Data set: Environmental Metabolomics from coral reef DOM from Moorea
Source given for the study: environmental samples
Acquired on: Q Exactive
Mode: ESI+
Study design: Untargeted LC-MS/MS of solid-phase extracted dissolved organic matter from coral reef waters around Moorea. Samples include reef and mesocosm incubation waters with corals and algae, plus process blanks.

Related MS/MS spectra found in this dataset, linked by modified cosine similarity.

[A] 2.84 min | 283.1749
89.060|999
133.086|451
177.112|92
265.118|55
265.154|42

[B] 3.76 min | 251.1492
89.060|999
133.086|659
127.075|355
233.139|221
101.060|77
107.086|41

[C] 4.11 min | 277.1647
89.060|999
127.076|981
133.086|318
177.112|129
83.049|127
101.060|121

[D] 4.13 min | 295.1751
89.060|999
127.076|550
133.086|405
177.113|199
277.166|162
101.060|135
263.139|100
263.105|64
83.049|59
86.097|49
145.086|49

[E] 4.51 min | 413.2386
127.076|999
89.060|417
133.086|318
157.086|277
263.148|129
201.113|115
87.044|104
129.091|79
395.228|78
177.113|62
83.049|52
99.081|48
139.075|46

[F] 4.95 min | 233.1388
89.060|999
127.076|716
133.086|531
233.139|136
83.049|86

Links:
F to A: +50.036, +CH6O2
F to C: +44.026, +C2H4O
F to D: +62.036, +C2H6O2
F to E: +180.100, +C7H16O5
B to C: +26.015, +C2H2

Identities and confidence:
A: [M+H]+ of Hexaethylene glycol (C12H26O7); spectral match. OCCOCCOCCOCCOCCOCCO. (Organic oxygen compounds > Organooxygen compounds)
F: The ion is C11H21O5+.
C: Tentative composition C13H25O6+.
D: Ion C13H27O7+, likely [M+H]+ of C13H26O7; structure open.
E: Peaks explained: 157.086 C8H13O3+, 127.076 C7H11O2+, 89.060 C4H9O2+. Ion C18H37O10+, likely [M+H]+ of C18H36O10; structure open. Estimated probability 0.98.
B: Fragment formulas: 133.086 C6H13O3+, 127.075 C7H11O2+, 89.060 C4H9O2+. Ion C11H23O6+, likely [M+H]+ of C11H22O6; structure open. Estimated probability 0.98.
